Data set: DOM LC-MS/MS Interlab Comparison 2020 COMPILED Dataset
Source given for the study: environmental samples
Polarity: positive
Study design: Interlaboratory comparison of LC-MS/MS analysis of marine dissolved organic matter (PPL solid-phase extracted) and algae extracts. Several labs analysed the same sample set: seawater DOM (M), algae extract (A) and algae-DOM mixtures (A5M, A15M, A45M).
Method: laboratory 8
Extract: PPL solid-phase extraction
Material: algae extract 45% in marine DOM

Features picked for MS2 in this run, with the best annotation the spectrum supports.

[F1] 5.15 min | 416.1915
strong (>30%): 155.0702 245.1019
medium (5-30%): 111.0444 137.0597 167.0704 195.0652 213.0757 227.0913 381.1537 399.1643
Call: Ion C19H30NO9+, likely [M+NH4]+ of C19H26O9; structure open. (p = 0.98).
Fragment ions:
399.1643 = C19H27O9+ loss of NH3
381.1537 = C19H25O8+ loss of H2O + NH3
245.1019 = C11H17O6+
227.0913 = C11H15O5+
213.0757 = C10H13O5+
195.0652 = C10H11O4+
167.0704 = C9H11O3+
155.0702 = C8H11O3+
137.0597 = C8H9O2+
111.0444 = C6H7O2+

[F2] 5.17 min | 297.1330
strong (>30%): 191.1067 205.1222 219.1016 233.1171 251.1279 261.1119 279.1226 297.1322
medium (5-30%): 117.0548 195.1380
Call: Ion formula C15H21O6+; adduct and structure open. (p = 1.00).
Fragment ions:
297.1322 = C15H21O6+ precursor
279.1226 = C15H19O5+ loss of H2O
261.1119 = C15H17O4+ loss of 2 H2O
251.1279 = C14H19O4+ loss of CH2O2
233.1171 = C14H17O3+ loss of CH2O2 + H2O
219.1016 = C13H15O3+ loss of C2H6O3
205.1222 = C13H17O2+ loss of C2H4O4
195.1380 = C12H19O2+
191.1067 = C12H15O2+
117.0548 = C5H9O3+

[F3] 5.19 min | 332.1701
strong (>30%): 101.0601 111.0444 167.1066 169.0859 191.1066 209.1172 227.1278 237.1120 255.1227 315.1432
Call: Ion C15H26NO7+, likely [M+NH4]+ of C15H22O7; structure open. (p = 0.94).
Fragment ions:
315.1432 = C15H23O7+ loss of NH3
255.1227 = C13H19O5+ loss of C2H7NO2
237.1120 = C13H17O4+ loss of C2H9NO3
227.1278 = C12H19O4+
209.1172 = C12H17O3+
191.1066 = C12H15O2+
169.0859 = C9H13O3+
167.1066 = C10H15O2+
111.0444 = C6H7O2+
101.0601 = C5H9O2+

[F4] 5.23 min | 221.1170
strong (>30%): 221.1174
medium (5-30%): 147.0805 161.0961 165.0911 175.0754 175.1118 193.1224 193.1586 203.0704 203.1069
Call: Ion formula C13H17O3+; adduct and structure open. (p = 1.00).
Fragment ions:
221.1174 = C13H17O3+ precursor
203.1069 = C13H15O2+ loss of H2O
193.1224 = C12H17O2+ loss of CO
175.1118 = C12H15O+ loss of CH2O2
175.0754 = C11H11O2+ loss of C2H6O
165.0911 = C10H13O2+ loss of C3H4O
161.0961 = C11H13O+ loss of C2H4O2
147.0805 = C10H11O+ loss of C3H6O2

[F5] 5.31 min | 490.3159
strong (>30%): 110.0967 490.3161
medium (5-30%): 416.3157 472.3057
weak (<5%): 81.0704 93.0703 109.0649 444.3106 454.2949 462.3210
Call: Ion formula C28H44NO6+; adduct and structure open. (p = 1.00).
Fragment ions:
490.3161 = C28H44NO6+ precursor
472.3057 = C28H42NO5+ loss of H2O
416.3157 = C26H42NO3+ loss of C2H2O3
110.0967 = C7H12N+

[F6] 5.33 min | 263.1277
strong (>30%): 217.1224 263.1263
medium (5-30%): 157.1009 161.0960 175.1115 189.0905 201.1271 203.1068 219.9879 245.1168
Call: Formula C15H18O4, ion [M+H]+. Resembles Psilostachyin B (C=C1C(=O)OC2C1CCC(C)=C1CCC(=O)OC12C) but not peak for peak; possibly an isomer.
Fragment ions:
263.1263 = C15H19O4+ precursor
245.1168 = C15H17O3+ loss of H2O
217.1224 = C14H17O2+ loss of CH2O2
203.1068 = C13H15O2+ loss of C2H4O2
201.1271 = C14H17O+ loss of CH2O3
189.0905 = C12H13O2+ loss of C3H6O2
175.1115 = C12H15O+ loss of C3H4O3
161.0960 = C11H13O+
157.1009 = C12H13+

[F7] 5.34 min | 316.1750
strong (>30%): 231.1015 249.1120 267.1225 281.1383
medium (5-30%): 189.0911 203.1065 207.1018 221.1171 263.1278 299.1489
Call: Ion C15H26NO6+, likely [M+NH4]+ of C15H22O6; structure open. (p = 0.98).
Fragment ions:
299.1489 = C15H23O6+ loss of NH3
281.1383 = C15H21O5+ loss of H2O + NH3
267.1225 = C14H19O5+ loss of CH7NO
263.1278 = C15H19O4+ loss of 2 H2O + NH3
249.1120 = C14H17O4+ loss of CH9NO2
231.1015 = C14H15O3+ loss of CH11NO3
221.1171 = C13H17O3+ loss of C2H9NO3
207.1018 = C12H15O3+
203.1065 = C13H15O2+
189.0911 = C12H13O2+

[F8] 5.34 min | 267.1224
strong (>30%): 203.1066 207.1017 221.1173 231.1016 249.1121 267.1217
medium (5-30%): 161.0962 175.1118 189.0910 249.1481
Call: Ion formula C14H19O5+; adduct and structure open. (p = 0.98) Co-elutes with F7, which gives this ion as a fragment: possibly formed in the source.
Fragment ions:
267.1217 = C14H19O5+ precursor
249.1121 = C14H17O4+ loss of H2O
231.1016 = C14H15O3+ loss of 2 H2O
221.1173 = C13H17O3+ loss of CH2O2
207.1017 = C12H15O3+ loss of C2H4O2
203.1066 = C13H15O2+ loss of CH2O2 + H2O
189.0910 = C12H13O2+ loss of C2H6O3
175.1118 = C12H15O+ loss of C2H4O4
161.0962 = C11H13O+
